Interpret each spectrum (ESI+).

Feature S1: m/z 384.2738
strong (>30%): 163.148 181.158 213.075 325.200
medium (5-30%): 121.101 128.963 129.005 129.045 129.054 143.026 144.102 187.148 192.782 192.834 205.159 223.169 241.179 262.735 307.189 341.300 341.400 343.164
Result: Composition C21H38NO5+; not identified further. It comes off at 8.9 min.
Peak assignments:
m/z 121.101 C9H13+
m/z 129.054 C6H9O3+
m/z 144.102 C7H14NO2+
m/z 163.148 C12H19+
m/z 181.158 C12H21O+
m/z 187.148 C14H19+
m/z 205.159 C14H21O+
m/z 213.075 C10H13O5+
m/z 223.169 C14H23O2+
m/z 241.179 C14H25O3+
m/z 307.189 C18H27O4+
m/z 325.200 C18H29O5+

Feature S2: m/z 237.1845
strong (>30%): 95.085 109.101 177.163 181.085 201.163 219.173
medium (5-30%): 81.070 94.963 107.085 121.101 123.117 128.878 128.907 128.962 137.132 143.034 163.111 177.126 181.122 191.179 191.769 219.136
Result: Composition C15H25O2+; not identified further. It comes off at 7.8 min.
Peak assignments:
m/z 81.070 C6H9+
m/z 95.085 C7H11+
m/z 107.085 C8H11+
m/z 109.101 C8H13+
m/z 121.101 C9H13+
m/z 123.117 C9H15+
m/z 137.132 C10H17+
m/z 163.111 C11H15O+
m/z 177.126 C12H17O+
m/z 177.163 C13H21+
m/z 181.122 C11H17O2+
m/z 191.179 C14H23+
m/z 201.163 C15H21+
m/z 219.173 C15H23O+

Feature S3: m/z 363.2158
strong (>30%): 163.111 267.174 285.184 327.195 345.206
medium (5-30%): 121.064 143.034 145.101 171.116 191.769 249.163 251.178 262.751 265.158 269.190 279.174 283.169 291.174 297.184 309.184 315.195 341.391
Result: Composition C21H31O5+; not identified further. Class: Steroids and steroid derivatives. It comes off at 7.0 min.
Peak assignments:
m/z 121.064 C8H9O+
m/z 145.101 C11H13+
m/z 163.111 C11H15O+
m/z 171.116 C13H15+
m/z 249.163 C19H21+
m/z 251.178 C19H23+
m/z 265.158 C19H21O+
m/z 267.174 C19H23O+
m/z 269.190 C19H25O+
m/z 279.174 C20H23O+
m/z 283.169 C19H23O2+
m/z 285.184 C19H25O2+
m/z 291.174 C21H23O+
m/z 297.184 C20H25O2+
m/z 309.184 C21H25O2+
m/z 315.195 C20H27O3+
m/z 327.195 C21H27O3+
m/z 345.206 C21H29O4+

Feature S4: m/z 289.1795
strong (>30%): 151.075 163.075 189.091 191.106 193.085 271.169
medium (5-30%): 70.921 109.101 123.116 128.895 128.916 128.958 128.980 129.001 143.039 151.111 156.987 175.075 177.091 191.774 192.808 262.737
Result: Composition C18H25O3+; not identified further. It comes off at 8.1 min.
Peak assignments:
m/z 109.101 C8H13+
m/z 123.116 C9H15+
m/z 151.075 C9H11O2+
m/z 151.111 C10H15O+
m/z 163.075 C10H11O2+
m/z 175.075 C11H11O2+
m/z 177.091 C11H13O2+
m/z 189.091 C12H13O2+
m/z 191.106 C12H15O2+
m/z 193.085 C11H13O3+
m/z 271.169 C18H23O2+

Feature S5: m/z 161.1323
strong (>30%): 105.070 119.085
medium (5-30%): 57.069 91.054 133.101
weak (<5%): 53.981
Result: Composition C12H17+; not identified further. Class: Benzene and substituted derivatives. It comes off at 8.9 min.
Possible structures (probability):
1-[4-(2-methylpropyl)phenyl]ethan-1-ol, CC(C)Cc1ccc(C(C)O)cc1 as [M+H-H2O]+, p=37%
1-ethenyl-4-(2-methylpropyl)benzene, C=Cc1ccc(CC(C)C)cc1 as [M+H]+, p=3%
something else, p=60%
Peak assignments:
m/z 57.069 C4H9+
m/z 91.054 C7H7+
m/z 105.070 C8H9+
m/z 119.085 C9H11+
m/z 133.101 C10H13+

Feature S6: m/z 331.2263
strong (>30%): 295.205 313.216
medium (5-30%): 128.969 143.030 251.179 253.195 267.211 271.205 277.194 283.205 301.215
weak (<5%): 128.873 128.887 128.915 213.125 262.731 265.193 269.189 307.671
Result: Composition C21H31O3+; not identified further. Class: Steroids and steroid derivatives. It comes off at 7.2 min.
Peak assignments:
m/z 251.179 C19H23+
m/z 253.195 C19H25+
m/z 267.211 C20H27+
m/z 269.189 C19H25O+
m/z 271.205 C19H27O+
m/z 277.194 C21H25+
m/z 283.205 C20H27O+
m/z 295.205 C21H27O+
m/z 301.215 C20H29O2+
m/z 313.216 C21H29O2+

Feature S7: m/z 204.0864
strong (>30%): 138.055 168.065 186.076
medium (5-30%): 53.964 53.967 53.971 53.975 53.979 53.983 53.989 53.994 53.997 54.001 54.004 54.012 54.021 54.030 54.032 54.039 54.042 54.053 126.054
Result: Composition C8H14NO5+; not identified further. It comes off at 8.2 min.
Peak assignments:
m/z 53.997 C2NO+
m/z 126.054 C6H8NO2+
m/z 138.055 C7H8NO2+
m/z 168.065 C8H10NO3+
m/z 186.076 C8H12NO4+

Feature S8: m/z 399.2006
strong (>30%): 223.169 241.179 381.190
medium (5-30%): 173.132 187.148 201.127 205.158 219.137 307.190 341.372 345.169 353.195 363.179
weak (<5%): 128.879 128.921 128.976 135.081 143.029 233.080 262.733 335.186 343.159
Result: Ion C20H31O8+, likely [M+H]+ of C20H30O8; structure open. It comes off at 7.2 min.
Peak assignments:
m/z 173.132 C13H17+
m/z 187.148 C14H19+
m/z 201.127 C14H17O+
m/z 205.158 C14H21O+
m/z 219.137 C14H19O2+
m/z 223.169 C14H23O2+
m/z 241.179 C14H25O3+
m/z 307.190 C18H27O4+
m/z 335.186 C19H27O5+
m/z 345.169 C20H25O5+
m/z 353.195 C19H29O6+
m/z 363.179 C20H27O6+
m/z 381.190 C20H29O7+

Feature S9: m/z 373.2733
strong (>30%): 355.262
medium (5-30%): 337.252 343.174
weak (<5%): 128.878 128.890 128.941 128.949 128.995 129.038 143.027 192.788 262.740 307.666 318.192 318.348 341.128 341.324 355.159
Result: Ion C24H37O3+, likely [M+H]+ of C24H36O3; structure open. Class: Steroids and steroid derivatives. It comes off at 9.3 min.
Peak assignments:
m/z 337.252 C24H33O+
m/z 355.262 C24H35O2+

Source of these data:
Species: Homo sapiens
Acquired on: LTQ Orbitrap
Study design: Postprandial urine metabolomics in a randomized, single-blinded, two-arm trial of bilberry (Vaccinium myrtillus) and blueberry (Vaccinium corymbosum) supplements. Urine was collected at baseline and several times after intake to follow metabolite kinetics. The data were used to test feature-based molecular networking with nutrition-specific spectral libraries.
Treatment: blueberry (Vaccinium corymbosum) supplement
Time: 120 min
Material: urine
Method: positive ionization, DDA, LTQ Orbitrap
Study: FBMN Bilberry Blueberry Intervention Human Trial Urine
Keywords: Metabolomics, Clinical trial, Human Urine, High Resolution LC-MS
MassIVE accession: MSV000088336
